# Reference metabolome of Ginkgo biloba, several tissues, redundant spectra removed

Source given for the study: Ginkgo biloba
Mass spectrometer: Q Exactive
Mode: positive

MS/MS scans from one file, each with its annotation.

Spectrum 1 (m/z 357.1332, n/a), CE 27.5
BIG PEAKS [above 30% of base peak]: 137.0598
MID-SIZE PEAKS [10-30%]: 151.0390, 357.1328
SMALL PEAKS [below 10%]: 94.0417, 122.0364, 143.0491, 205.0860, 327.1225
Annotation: Ion formula C20H21O6+; adduct and structure open.
Candidates, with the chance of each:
- Pluviatilol, COc1cc(C2OCC3C(c4ccc5c(c4)OCO5)OCC23)ccc1O as [M+H]+: 0.30
- 6-hydroxypinoresinol, COc1cc(C2OCC3C2COC3(O)c2ccc(O)c(OC)c2)ccc1O as [M+H-H2O]+: 0.22
- 4alpha-hydroxypinoresinol, COc1cc(C2OC(O)C3C(c4ccc(O)c(OC)c4)OCC23)ccc1O as [M+H-H2O]+: 0.08
- COc1cc(C2OCC3(OC3c3ccc(O)c(OC)c3)C2CO)ccc1O as [M+H-H2O]+: 0.05
- something else: 0.35
Peak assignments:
- 357.1328 precursor
- 327.1225 C19H19O5+
- 151.0390 C8H7O3+
- 143.0491 C10H7O+
- 137.0598 C8H9O2+

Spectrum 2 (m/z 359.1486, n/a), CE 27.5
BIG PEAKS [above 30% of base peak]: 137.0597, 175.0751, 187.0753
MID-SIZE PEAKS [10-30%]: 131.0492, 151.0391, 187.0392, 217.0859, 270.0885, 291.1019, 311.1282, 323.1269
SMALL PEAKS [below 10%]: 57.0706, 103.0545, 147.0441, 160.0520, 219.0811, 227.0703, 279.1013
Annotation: Level 3: C20H22O6 | [M+H]+ | pinoresinol or isomer | Oc1ccc(C2OCC3C(c4ccc(O)c(OC)c4)OCC23)cc1OC. Belongs to Lignans, neolignans and related compounds / Furanoid lignans.
Peak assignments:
- 311.1282 C19H19O4+
- 291.1019 C19H15O3+
- 279.1013 C18H15O3+
- 270.0885 C16H14O4+•
- 227.0703 C14H11O3+
- 217.0859 C13H13O3+
- 187.0753 C12H11O2+
- 175.0751 C11H11O2+
- 137.0597 C8H9O2+

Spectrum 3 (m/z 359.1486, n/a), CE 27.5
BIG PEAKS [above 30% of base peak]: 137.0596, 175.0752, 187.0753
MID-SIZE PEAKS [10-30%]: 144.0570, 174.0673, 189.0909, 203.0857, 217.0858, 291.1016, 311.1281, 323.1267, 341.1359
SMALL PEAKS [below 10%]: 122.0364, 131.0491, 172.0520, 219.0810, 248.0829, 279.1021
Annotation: Formula C20H22O6, ion [M+H]+. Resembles pinoresinol (Oc1ccc(C2OCC3C(c4ccc(O)c(OC)c4)OCC23)cc1OC) but not peak for peak; possibly an isomer.
Peak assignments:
- 311.1281 C19H19O4+
- 291.1016 C19H15O3+
- 279.1021 C18H15O3+
- 217.0858 C13H13O3+
- 189.0909 C12H13O2+
- 187.0753 C12H11O2+
- 175.0752 C11H11O2+
- 174.0673 C11H10O2+•
- 137.0596 C8H9O2+

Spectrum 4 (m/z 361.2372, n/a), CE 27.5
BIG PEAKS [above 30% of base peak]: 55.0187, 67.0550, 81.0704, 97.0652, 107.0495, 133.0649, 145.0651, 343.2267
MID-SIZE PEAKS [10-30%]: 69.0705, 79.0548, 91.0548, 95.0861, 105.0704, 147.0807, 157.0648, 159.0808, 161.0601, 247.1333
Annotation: Ion formula C22H33O4+; adduct and structure open.
Peak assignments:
- 343.2267 C22H31O3+
- 247.1333 C15H19O3+
- 161.0601 C10H9O2+
- 159.0808 C11H11O+
- 157.0648 C11H9O+
- 147.0807 C10H11O+
- 145.0651 C10H9O+
- 133.0649 C9H9O+
- 107.0495 C7H7O+
- 105.0704 C8H9+
- 97.0652 C6H9O+
- 95.0861 C7H11+
- 91.0548 C7H7+
- 81.0704 C6H9+
- 79.0548 C6H7+
- 69.0705 C5H9+
- 67.0550 C5H7+
- 55.0187 C3H3O+

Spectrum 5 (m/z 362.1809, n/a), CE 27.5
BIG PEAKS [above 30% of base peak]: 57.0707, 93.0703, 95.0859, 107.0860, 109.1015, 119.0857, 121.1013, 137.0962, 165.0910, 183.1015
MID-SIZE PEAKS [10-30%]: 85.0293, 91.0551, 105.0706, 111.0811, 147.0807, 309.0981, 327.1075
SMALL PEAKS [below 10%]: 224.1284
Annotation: Ion C16H28NO8+, likely [M+NH4]+ of C16H24O8; structure open.
Peak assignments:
- 224.1284 C12H18NO3+
- 183.1015 C10H15O3+
- 165.0910 C10H13O2+
- 147.0807 C10H11O+
- 137.0962 C9H13O+
- 121.1013 C9H13+
- 119.0857 C9H11+
- 111.0811 C7H11O+
- 109.1015 C8H13+
- 107.0860 C8H11+
- 105.0706 C8H9+
- 95.0859 C7H11+
- 93.0703 C7H9+
- 91.0551 C7H7+
- 85.0293 C4H5O2+
- 57.0707 C4H9+

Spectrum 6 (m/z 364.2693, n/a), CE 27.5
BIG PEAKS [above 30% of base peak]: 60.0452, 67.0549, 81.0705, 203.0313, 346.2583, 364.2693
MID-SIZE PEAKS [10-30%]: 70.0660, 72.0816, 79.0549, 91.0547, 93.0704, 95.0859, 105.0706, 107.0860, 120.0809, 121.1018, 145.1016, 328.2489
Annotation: Ion C18H38NO6+, likely [M+H]+ of C18H37NO6; structure open. Likely class: Pyrrolidines.
Peak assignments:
- 364.2693 precursor
- 346.2583 C18H36NO5+
- 328.2489 C18H34NO4+
- 145.1016 C11H13+
- 121.1018 C9H13+
- 120.0809 C8H10N+
- 107.0860 C8H11+
- 105.0706 C8H9+
- 95.0859 C7H11+
- 93.0704 C7H9+
- 91.0547 C7H7+
- 81.0705 C6H9+
- 79.0549 C6H7+
- 72.0816 C4H10N+
- 70.0660 C4H8N+
- 67.0549 C5H7+
- 60.0452 C2H6NO+

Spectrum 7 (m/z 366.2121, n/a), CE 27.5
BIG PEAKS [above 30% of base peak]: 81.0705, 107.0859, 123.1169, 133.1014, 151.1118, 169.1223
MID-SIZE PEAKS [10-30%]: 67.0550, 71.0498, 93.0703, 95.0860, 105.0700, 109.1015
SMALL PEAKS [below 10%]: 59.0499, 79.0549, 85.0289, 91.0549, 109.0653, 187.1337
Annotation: Level 3: related to the [M+NH4]+ ion of 2-(hydroxymethyl)-6-(6-hydroxy-6-methyl-3-propan-2-ylcyclohex-3-en-1-yl)oxyoxane-3,4,5-triol, CC(C)C1=CCC(C)(O)C(OC2OC(CO)C(O)C(O)C2O)C1, with +O (+15.9949 Da). Ion C16H32NO8+, neutral C16H28O8. The link is tentative.
Peak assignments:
- 187.1337 C10H19O3+
- 169.1223 C10H17O2+
- 151.1118 C10H15O+
- 109.1015 C8H13+
- 109.0653 C7H9O+
- 107.0859 C8H11+
- 105.0700 C8H9+
- 95.0860 C7H11+
- 93.0703 C7H9+
- 91.0549 C7H7+
- 85.0289 C4H5O2+
- 81.0705 C6H9+
- 79.0549 C6H7+
- 71.0498 C4H7O+
- 67.0550 C5H7+
- 59.0499 C3H7O+

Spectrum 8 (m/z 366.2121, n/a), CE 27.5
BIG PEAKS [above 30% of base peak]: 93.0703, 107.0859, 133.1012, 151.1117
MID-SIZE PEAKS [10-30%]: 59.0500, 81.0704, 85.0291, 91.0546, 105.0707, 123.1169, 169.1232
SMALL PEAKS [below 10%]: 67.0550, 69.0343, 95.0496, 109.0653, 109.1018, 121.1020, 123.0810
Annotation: Ion C16H32NO8+, likely [M+NH4]+ of C16H28O8; structure open.
Peak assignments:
- 169.1232 C10H17O2+
- 151.1117 C10H15O+
- 133.1012 C10H13+
- 123.1169 C9H15+
- 123.0810 C8H11O+
- 121.1020 C9H13+
- 109.1018 C8H13+
- 109.0653 C7H9O+
- 107.0859 C8H11+
- 105.0707 C8H9+
- 95.0496 C6H7O+
- 93.0703 C7H9+
- 91.0546 C7H7+
- 85.0291 C4H5O2+
- 81.0704 C6H9+
- 69.0343 C4H5O+
- 67.0550 C5H7+
- 59.0500 C3H7O+

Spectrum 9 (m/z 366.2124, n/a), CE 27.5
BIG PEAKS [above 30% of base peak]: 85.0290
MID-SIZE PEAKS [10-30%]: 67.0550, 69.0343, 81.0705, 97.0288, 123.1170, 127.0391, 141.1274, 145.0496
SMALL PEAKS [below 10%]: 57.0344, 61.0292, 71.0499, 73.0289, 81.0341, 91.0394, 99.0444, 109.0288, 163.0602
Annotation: Ion C16H32NO8+, likely [M+NH4]+ of C16H28O8; structure open.
Peak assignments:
- 163.0602 C6H11O5+
- 145.0496 C6H9O4+
- 141.1274 C9H17O+
- 127.0391 C6H7O3+
- 123.1170 C9H15+
- 109.0288 C6H5O2+
- 97.0288 C5H5O2+
- 91.0394 C3H7O3+
- 85.0290 C4H5O2+
- 81.0705 C6H9+
- 81.0341 C5H5O+
- 69.0343 C4H5O+
- 67.0550 C5H7+
- 61.0292 C2H5O2+
- 57.0344 C3H5O+

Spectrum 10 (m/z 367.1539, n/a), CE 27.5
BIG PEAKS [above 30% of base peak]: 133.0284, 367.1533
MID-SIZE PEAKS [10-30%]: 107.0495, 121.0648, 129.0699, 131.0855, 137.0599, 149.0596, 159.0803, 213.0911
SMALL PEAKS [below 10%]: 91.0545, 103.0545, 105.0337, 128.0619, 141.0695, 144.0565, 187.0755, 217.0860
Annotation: Ion formula C22H23O5+; adduct and structure open.
Peak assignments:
- 367.1533 precursor
- 217.0860 C13H13O3+
- 213.0911 C14H13O2+
- 187.0755 C12H11O2+
- 159.0803 C11H11O+
- 149.0596 C9H9O2+
- 141.0695 C11H9+
- 137.0599 C8H9O2+
- 133.0284 C8H5O2+
- 131.0855 C10H11+
- 129.0699 C10H9+
- 121.0648 C8H9O+
- 107.0495 C7H7O+
- 105.0337 C7H5O+
- 103.0545 C8H7+
- 91.0545 C7H7+

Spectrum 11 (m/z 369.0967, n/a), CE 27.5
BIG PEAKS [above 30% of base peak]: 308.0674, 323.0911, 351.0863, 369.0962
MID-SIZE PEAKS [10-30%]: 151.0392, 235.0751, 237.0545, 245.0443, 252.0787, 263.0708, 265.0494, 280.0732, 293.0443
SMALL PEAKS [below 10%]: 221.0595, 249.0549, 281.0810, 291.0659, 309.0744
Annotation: Ion formula C20H17O7+; adduct and structure open.
Peak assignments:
- 369.0962 precursor
- 351.0863 C20H15O6+
- 323.0911 C19H15O5+
- 308.0674 C18H12O5+•
- 293.0443 C17H9O5+
- 291.0659 C18H11O4+
- 281.0810 C17H13O4+
- 280.0732 C17H12O4+•
- 265.0494 C16H9O4+
- 263.0708 C17H11O3+
- 252.0787 C16H12O3+•
- 249.0549 C16H9O3+
- 245.0443 C13H9O5+
- 237.0545 C15H9O3+
- 235.0751 C16H11O2+
- 221.0595 C15H9O2+
- 151.0392 C8H7O3+

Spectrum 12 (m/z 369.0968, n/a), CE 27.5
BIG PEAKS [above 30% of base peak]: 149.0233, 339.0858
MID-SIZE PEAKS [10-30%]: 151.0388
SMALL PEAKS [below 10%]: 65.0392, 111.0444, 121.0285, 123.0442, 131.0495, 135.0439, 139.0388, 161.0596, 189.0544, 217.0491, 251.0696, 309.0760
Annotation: Ion formula C20H17O7+; adduct and structure open.
Peak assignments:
- 339.0858 C19H15O6+
- 189.0544 C11H9O3+
- 161.0596 C10H9O2+
- 151.0388 C8H7O3+
- 149.0233 C8H5O3+
- 135.0439 C8H7O2+
- 111.0444 C6H7O2+
- 65.0392 C5H5+
